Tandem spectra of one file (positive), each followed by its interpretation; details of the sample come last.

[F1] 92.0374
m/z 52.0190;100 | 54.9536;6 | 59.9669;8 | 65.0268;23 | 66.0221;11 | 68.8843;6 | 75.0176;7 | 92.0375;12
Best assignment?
Unknown. It comes off at 2.5 min. Collision energy 35.

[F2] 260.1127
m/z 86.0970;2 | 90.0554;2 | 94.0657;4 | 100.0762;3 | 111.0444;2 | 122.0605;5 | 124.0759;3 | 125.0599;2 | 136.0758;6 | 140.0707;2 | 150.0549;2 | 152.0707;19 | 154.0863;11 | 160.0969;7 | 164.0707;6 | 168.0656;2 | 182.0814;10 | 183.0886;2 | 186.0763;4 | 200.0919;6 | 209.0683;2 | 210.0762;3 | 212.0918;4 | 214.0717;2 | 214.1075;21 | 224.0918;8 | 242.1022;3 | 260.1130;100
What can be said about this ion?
Ion C11H18NO6+, likely [M+H]+ of C11H17NO6; structure open. It comes off at 2.5 min. Collision energy 35.
Fragment ions: 86.0970 = C5H12N+ | 90.0554 = C3H8NO2+ | 94.0657 = C6H8N+ | 100.0762 = C5H10NO+ | 111.0444 = C6H7O2+ | 122.0605 = C7H8NO+ | 124.0759 = C7H10NO+ | 125.0599 = C7H9O2+ | 136.0758 = C8H10NO+ | 140.0707 = C7H10NO2+ | 150.0549 = C8H8NO2+ | 152.0707 = C8H10NO2+ | 154.0863 = C8H12NO2+ | 160.0969 = C7H14NO3+ | 164.0707 = C9H10NO2+ (loss of C2H8O4) | 168.0656 = C8H10NO3+ (loss of C3H8O3) | 182.0814 = C9H12NO3+ (loss of C2H6O3) | 186.0763 = C8H12NO4+ (loss of C3H6O2) | 200.0919 = C9H14NO4+ (loss of C2H4O2) | 210.0762 = C10H12NO4+ (loss of CH6O2) | 212.0918 = C10H14NO4+ (loss of CH4O2) | 214.0717 = C9H12NO5+ (loss of C2H6O) | 214.1075 = C10H16NO4+ (loss of CH2O2) | 224.0918 = C11H14NO4+ (loss of 2 H2O) | 242.1022 = C11H16NO5+ (loss of H2O) | 260.1130 = C11H18NO6+ precursor

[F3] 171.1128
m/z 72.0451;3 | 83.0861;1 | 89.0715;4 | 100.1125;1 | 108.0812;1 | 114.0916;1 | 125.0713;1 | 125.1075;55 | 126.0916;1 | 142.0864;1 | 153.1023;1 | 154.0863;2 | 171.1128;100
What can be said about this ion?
Composition C8H15N2O2+; not identified further. It comes off at 2.5 min. Collision energy 35.
Fragment ions: 72.0451 = C3H6NO+ (loss of C5H9NO) | 89.0715 = C3H9N2O+ (loss of C5H6O) | 125.1075 = C7H13N2+ (loss of CH2O2) | 171.1128 = C8H15N2O2+ precursor

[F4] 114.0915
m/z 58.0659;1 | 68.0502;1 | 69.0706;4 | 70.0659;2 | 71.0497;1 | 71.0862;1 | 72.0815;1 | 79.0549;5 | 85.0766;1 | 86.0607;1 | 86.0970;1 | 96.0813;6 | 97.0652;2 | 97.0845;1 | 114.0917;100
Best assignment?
Composition C6H12NO+; not identified further. It comes off at 2.6 min. Collision energy 35.
Fragment ions: 58.0659 = C3H8N+ (loss of C3H4O) | 68.0502 = C4H6N+ (loss of C2H6O) | 69.0706 = C5H9+ (loss of CH3NO) | 70.0659 = C4H8N+ (loss of C2H4O) | 71.0497 = C4H7O+ (loss of C2H5N) | 71.0862 = C5H11+ (loss of HNCO) | 72.0815 = C4H10N+ (loss of C2H2O) | 79.0549 = C6H7+ (loss of H2O + NH3) | 86.0607 = C4H8NO+ (loss of C2H4) | 86.0970 = C5H12N+ (loss of CO) | 96.0813 = C6H10N+ (loss of H2O) | 97.0652 = C6H9O+ (loss of NH3) | 114.0917 = C6H12NO+ precursor

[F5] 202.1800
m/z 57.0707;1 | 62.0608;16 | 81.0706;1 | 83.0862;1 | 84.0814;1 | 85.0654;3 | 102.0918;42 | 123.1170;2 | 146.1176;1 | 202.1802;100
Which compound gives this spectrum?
[M+H]+, C11H23NO2, CC1(C)CC(O)CC(C)(C)N1CCO, 4-Hydroxy-1-(2-hydroxyethyl)-2,2,6,6-tetramethylpiperidine [level 2]. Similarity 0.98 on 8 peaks. It comes off at 2.6 min. Collision energy 35.
Fragment ions: 62.0608 = C2H8NO+ | 81.0706 = C6H9+ | 83.0862 = C6H11+ | 84.0814 = C5H10N+ tetrahydropyridinium (piperidine type) | 85.0654 = C5H9O+ | 102.0918 = C5H12NO+ | 123.1170 = C9H15+ (loss of C2H9NO2) | 146.1176 = C7H16NO2+ (loss of C4H8) | 202.1802 = C11H24NO2+ precursor

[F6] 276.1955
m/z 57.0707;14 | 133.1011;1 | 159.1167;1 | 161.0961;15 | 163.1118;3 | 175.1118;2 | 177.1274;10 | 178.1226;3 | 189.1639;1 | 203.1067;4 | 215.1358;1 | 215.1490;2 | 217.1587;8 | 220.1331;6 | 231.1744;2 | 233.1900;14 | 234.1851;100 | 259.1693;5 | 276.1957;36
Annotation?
Composition C17H26NO2+; not identified further. It comes off at 2.6 min. Collision energy 35.
Fragment ions: 57.0707 = C4H9+ | 161.0961 = C11H13O+ | 177.1274 = C12H17O+ (loss of C5H9NO) | 203.1067 = C13H15O2+ (loss of C4H11N) | 217.1587 = C15H21O+ (loss of C2H5NO) | 220.1331 = C13H18NO2+ (loss of C4H8) | 233.1900 = C16H25O+ (loss of HNCO) | 234.1851 = C15H24NO+ (loss of C2H2O) | 259.1693 = C17H23O2+ (loss of NH3) | 276.1957 = C17H26NO2+ precursor
Possible structures for C17H25NO2 [M+H]+ (probability): CC(C)(C)c1cc(C2CC(=O)N2)cc(C(C)(C)C)c1O (in silico): 0.10 | 3-(3,5-ditert-butyl-2-hydroxyphenyl)prop-2-enamide, CC(C)(C)c1cc(C=CC(N)=O)c(O)c(C(C)(C)C)c1: 0.03 | not listed: 0.87

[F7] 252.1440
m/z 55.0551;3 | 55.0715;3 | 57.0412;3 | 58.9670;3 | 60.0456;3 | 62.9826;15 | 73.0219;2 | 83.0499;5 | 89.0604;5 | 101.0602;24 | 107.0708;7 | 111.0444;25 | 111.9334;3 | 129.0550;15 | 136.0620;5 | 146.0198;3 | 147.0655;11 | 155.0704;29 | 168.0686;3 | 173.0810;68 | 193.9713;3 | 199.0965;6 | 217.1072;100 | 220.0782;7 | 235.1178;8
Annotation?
Composition C10H22NO6+; not identified further. It comes off at 2.6 min. Collision energy 35.
Fragment ions: 83.0499 = C5H7O+ | 89.0604 = C4H9O2+ | 101.0602 = C5H9O2+ | 107.0708 = C4H11O3+ | 111.0444 = C6H7O2+ | 129.0550 = C6H9O3+ | 147.0655 = C6H11O4+ | 155.0704 = C8H11O3+ (loss of C2H11NO3) | 173.0810 = C8H13O4+ (loss of C2H9NO2) | 199.0965 = C10H15O4+ (loss of 2 H2O + NH3) | 217.1072 = C10H17O5+ (loss of H2O + NH3) | 235.1178 = C10H19O6+ (loss of NH3)

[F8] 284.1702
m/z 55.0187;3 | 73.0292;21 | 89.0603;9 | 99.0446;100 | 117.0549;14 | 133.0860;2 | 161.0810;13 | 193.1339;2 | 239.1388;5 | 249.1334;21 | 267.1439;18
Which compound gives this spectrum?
Composition C11H26NO7+; not identified further. It comes off at 2.6 min. Collision energy 35.
Fragment ions: 73.0292 = C3H5O2+ | 89.0603 = C4H9O2+ | 99.0446 = C5H7O2+ | 117.0549 = C5H9O3+ | 249.1334 = C11H21O6+ (loss of H2O + NH3) | 267.1439 = C11H23O7+ (loss of NH3)

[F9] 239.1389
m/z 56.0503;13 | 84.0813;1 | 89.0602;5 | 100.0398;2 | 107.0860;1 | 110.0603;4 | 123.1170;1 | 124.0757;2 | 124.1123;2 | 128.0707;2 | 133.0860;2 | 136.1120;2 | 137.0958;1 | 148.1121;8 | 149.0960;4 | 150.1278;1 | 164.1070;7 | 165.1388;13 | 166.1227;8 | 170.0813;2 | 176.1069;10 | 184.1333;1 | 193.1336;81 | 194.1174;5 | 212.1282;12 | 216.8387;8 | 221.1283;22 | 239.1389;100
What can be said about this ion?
Composition C12H19N2O3+; not identified further. Class: Carboxylic acids and derivatives. It comes off at 2.6 min. Collision energy 35.
Fragment ions: 56.0503 = C3H6N+ | 110.0603 = C6H8NO+ | 148.1121 = C10H14N+ (loss of C2H5NO3) | 149.0960 = C10H13O+ (loss of C2H6N2O2) | 164.1070 = C10H14NO+ (loss of C2H5NO2) | 165.1388 = C10H17N2+ (loss of C2H2O3) | 166.1227 = C10H16NO+ (loss of C2H3NO2) | 176.1069 = C11H14NO+ (loss of CH5NO2) | 193.1336 = C11H17N2O+ (loss of CH2O2) | 194.1174 = C11H16NO2+ (loss of CH3NO) | 212.1282 = C11H18NO3+ (loss of HCN) | 221.1283 = C12H17N2O2+ (loss of H2O) | 239.1389 = C12H19N2O3+ precursor
Possible structures for C12H18N2O3 [M+H]+ (probability): O=C(O)C1C2CNCC(C2)C2CCCC(=O)N21: 0.04 | 2-amino-6-(2-formyl-5-methylpyrrol-1-yl)hexanoic acid, Cc1ccc(C=O)n1CCCCC(N)C(=O)O (in silico): 0.04 | O=C(O)C1CC2(CN1)CC1(CCCC1)NC2=O: 0.03 | not listed: 0.89

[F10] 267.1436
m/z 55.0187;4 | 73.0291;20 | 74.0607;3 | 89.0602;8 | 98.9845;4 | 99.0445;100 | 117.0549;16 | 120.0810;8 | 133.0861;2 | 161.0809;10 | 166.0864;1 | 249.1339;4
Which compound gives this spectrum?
Composition C11H23O7+; not identified further. It comes off at 2.6 min. Collision energy 35.
Fragment ions: 73.0291 = C3H5O2+ | 89.0602 = C4H9O2+ | 99.0445 = C5H7O2+ | 117.0549 = C5H9O3+ | 161.0809 = C7H13O4+

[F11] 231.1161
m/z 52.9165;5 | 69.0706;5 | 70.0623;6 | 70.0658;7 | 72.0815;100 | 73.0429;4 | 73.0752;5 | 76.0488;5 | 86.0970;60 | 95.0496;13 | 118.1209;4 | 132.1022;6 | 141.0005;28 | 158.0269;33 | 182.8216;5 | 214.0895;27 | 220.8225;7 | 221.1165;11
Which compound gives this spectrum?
Composition C10H19N2O2S+; not identified further. It comes off at 2.6 min. Collision energy 35.
Fragment ions: 69.0706 = C5H9+ | 70.0658 = C4H8N+ | 72.0815 = C4H10N+ | 86.0970 = C5H12N+ | 95.0496 = C6H7O+ | 132.1022 = C6H14NO2+ (loss of C4H5NS) | 158.0269 = C6H8NO2S+ (loss of C4H11N) | 214.0895 = C10H16NO2S+ (loss of NH3)

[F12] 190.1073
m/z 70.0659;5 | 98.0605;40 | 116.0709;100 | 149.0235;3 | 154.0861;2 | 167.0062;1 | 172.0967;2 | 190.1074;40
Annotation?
Composition C8H16NO4+; not identified further. Class: Carboxylic acids and derivatives. It comes off at 2.7 min. Collision energy 35.
Fragment ions: 70.0659 = C4H8N+ | 98.0605 = C5H8NO+ (loss of C3H8O3) | 116.0709 = C5H10NO2+ (loss of C3H6O2) | 190.1074 = C8H16NO4+ precursor

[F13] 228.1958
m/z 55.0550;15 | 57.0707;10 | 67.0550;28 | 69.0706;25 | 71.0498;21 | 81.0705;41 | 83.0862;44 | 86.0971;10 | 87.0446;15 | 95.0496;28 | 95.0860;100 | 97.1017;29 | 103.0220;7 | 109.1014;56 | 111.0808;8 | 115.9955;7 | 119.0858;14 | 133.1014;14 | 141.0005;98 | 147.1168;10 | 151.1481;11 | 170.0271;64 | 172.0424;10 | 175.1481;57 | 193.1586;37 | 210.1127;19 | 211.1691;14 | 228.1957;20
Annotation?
Composition C13H26NO2+; not identified further. It comes off at 2.7 min. Collision energy 35.
Fragment ions: 55.0550 = C4H7+ | 57.0707 = C4H9+ | 67.0550 = C5H7+ | 69.0706 = C5H9+ | 71.0498 = C4H7O+ | 81.0705 = C6H9+ | 83.0862 = C6H11+ | 86.0971 = C5H12N+ | 87.0446 = C4H7O2+ | 95.0496 = C6H7O+ | 95.0860 = C7H11+ | 97.1017 = C7H13+ | 109.1014 = C8H13+ | 111.0808 = C7H11O+ | 119.0858 = C9H11+ | 133.1014 = C10H13+ (loss of C3H13NO2) | 147.1168 = C11H15+ (loss of C2H11NO2) | 151.1481 = C11H19+ (loss of C2H7NO2) | 175.1481 = C13H19+ (loss of 2 H2O + NH3) | 193.1586 = C13H21O+ (loss of H2O + NH3) | 211.1691 = C13H23O2+ (loss of NH3) | 228.1957 = C13H26NO2+ precursor

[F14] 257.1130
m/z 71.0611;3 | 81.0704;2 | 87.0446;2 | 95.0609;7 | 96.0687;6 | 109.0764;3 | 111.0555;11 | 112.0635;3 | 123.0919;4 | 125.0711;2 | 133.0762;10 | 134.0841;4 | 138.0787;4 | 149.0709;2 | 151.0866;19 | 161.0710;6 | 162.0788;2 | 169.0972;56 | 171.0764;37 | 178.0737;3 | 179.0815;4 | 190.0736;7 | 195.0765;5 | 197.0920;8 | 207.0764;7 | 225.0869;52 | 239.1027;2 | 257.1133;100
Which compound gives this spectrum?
Composition C11H17N2O5+; not identified further. It comes off at 2.7 min. Collision energy 35.
Fragment ions: 71.0611 = C3H7N2+ | 87.0446 = C4H7O2+ | 95.0609 = C5H7N2+ | 109.0764 = C6H9N2+ | 111.0555 = C5H7N2O+ | 123.0919 = C7H11N2+ | 125.0711 = C6H9N2O+ | 133.0762 = C8H9N2+ | 151.0866 = C8H11N2O+ | 161.0710 = C9H9N2O+ (loss of C2H8O4) | 169.0972 = C8H13N2O2+ (loss of C3H4O3) | 171.0764 = C7H11N2O3+ (loss of C4H6O2) | 179.0815 = C9H11N2O2+ (loss of C2H6O3) | 190.0736 = C10H10N2O2+• | 195.0765 = C9H11N2O3+ (loss of C2H6O2) | 197.0920 = C9H13N2O3+ (loss of C2H4O2) | 207.0764 = C10H11N2O3+ (loss of CH6O2) | 225.0869 = C10H13N2O4+ (loss of CH4O) | 239.1027 = C11H15N2O4+ (loss of H2O) | 257.1133 = C11H17N2O5+ precursor

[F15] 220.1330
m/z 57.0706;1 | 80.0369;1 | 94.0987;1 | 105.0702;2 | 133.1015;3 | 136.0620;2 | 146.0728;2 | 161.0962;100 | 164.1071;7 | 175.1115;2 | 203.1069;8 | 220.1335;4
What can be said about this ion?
Composition C13H18NO2+; not identified further. It comes off at 2.7 min. Collision energy 35.
Fragment ions: 161.0962 = C11H13O+ (loss of C2H5NO) | 164.1071 = C10H14NO+ (loss of C3H4O) | 203.1069 = C13H15O2+ (loss of NH3) | 220.1335 = C13H18NO2+ precursor

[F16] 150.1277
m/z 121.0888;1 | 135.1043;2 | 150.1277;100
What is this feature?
Composition C10H16N+; not identified further. It comes off at 2.7 min. Collision energy 35.
Fragment ions: 121.0888 = C8H11N+• | 135.1043 = C9H13N+• | 150.1277 = C10H16N+ precursor

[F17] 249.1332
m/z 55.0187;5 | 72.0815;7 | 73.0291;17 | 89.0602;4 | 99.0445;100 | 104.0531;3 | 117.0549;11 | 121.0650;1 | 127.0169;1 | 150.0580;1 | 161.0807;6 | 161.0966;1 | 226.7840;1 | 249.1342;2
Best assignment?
Composition C11H21O6+; not identified further. It comes off at 2.7 min. Collision energy 35.
Fragment ions: 55.0187 = C3H3O+ | 73.0291 = C3H5O2+ | 89.0602 = C4H9O2+ | 99.0445 = C5H7O2+ | 117.0549 = C5H9O3+ | 161.0807 = C7H13O4+ (loss of C4H8O2) | 249.1342 = C11H21O6+ precursor
Possible structures for C11H20O6 [M+H]+ (probability): 2-[2-[2-(2-hydroxyethoxy)ethoxy]ethoxy]ethyl prop-2-enoate, C=CC(=O)OCCOCCOCCOCCO: 0.23 | O=C1CCOCCOCCOCCOCCO1 (in silico): 0.04 | not listed: 0.73

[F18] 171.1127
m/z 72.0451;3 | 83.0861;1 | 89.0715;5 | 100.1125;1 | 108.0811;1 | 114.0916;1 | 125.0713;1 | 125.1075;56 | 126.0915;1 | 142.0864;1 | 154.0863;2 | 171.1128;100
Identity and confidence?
Composition C8H15N2O2+; not identified further. It comes off at 2.7 min. Collision energy 35.
Fragment ions: 72.0451 = C3H6NO+ (loss of C5H9NO) | 89.0715 = C3H9N2O+ (loss of C5H6O) | 125.1075 = C7H13N2+ (loss of CH2O2) | 154.0863 = C8H12NO2+ (loss of NH3) | 171.1128 = C8H15N2O2+ precursor

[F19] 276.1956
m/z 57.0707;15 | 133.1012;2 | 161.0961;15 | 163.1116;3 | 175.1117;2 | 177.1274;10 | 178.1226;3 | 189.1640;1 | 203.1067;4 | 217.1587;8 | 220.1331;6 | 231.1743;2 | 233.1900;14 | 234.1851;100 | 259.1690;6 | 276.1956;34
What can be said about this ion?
Composition C17H26NO2+; not identified further. It comes off at 2.8 min. Collision energy 35.
Fragment ions: 57.0707 = C4H9+ | 161.0961 = C11H13O+ | 177.1274 = C12H17O+ (loss of C5H9NO) | 203.1067 = C13H15O2+ (loss of C4H11N) | 217.1587 = C15H21O+ (loss of C2H5NO) | 220.1331 = C13H18NO2+ (loss of C4H8) | 233.1900 = C16H25O+ (loss of HNCO) | 234.1851 = C15H24NO+ (loss of C2H2O) | 276.1956 = C17H26NO2+ precursor
Possible structures for C17H25NO2 [M+H]+ (probability): CC(C)(C)c1cc(C2CC(=O)N2)cc(C(C)(C)C)c1O (in silico): 0.10 | 3-(3,5-ditert-butyl-2-hydroxyphenyl)prop-2-enamide, CC(C)(C)c1cc(C=CC(N)=O)c(O)c(C(C)(C)C)c1: 0.03 | not listed: 0.87

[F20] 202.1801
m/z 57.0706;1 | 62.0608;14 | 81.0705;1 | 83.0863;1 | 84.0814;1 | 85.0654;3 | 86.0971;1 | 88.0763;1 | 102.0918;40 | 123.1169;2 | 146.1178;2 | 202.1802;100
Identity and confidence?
Putatively 4-Hydroxy-1-(2-hydroxyethyl)-2,2,6,6-tetramethylpiperidine (C11H23NO2, [M+H]+): CC1(C)CC(O)CC(C)(C)N1CCO. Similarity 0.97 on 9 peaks. It comes off at 2.8 min. Collision energy 35.
Fragment ions: 62.0608 = C2H8NO+ | 81.0705 = C6H9+ | 83.0863 = C6H11+ | 84.0814 = C5H10N+ tetrahydropyridinium (piperidine type) | 85.0654 = C5H9O+ | 88.0763 = C4H10NO+ | 102.0918 = C5H12NO+ | 123.1169 = C9H15+ (loss of C2H9NO2) | 146.1178 = C7H16NO2+ (loss of C4H8) | 202.1802 = C11H24NO2+ precursor

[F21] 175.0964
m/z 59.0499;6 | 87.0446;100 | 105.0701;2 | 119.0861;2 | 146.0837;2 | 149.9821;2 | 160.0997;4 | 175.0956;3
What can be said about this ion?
Ion C8H15O4+, likely [M+H]+ of C8H14O4; structure open. It comes off at 2.8 min. Collision energy 35.
Fragment ions: 59.0499 = C3H7O+ | 87.0446 = C4H7O2+ (loss of C4H8O2) | 175.0956 = C8H15O4+ precursor

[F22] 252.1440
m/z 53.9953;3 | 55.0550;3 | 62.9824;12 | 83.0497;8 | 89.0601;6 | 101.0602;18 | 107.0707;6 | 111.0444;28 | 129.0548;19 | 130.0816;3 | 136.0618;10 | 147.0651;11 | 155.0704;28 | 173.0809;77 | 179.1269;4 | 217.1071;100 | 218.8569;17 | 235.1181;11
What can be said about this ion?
Composition C10H22NO6+; not identified further. It comes off at 2.8 min. Collision energy 35.
Fragment ions: 83.0497 = C5H7O+ | 89.0601 = C4H9O2+ | 101.0602 = C5H9O2+ | 107.0707 = C4H11O3+ | 111.0444 = C6H7O2+ | 129.0548 = C6H9O3+ | 147.0651 = C6H11O4+ | 155.0704 = C8H11O3+ (loss of C2H11NO3) | 173.0809 = C8H13O4+ (loss of C2H9NO2) | 217.1071 = C10H17O5+ (loss of H2O + NH3) | 235.1181 = C10H19O6+ (loss of NH3)

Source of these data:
Mass spectrometer: Q Exactive
Material: marine particulate matter on filter
Dose: 90 nM
Treatment: 13C7,15N-labelled homarine
Time: 24 hours
Setting: Puget Sound seawater, 8 m depth, summer
Latitude and longitude as deposited: 48.15 N, 123.01 W
Method: HILIC positive mode DDA
Dataset: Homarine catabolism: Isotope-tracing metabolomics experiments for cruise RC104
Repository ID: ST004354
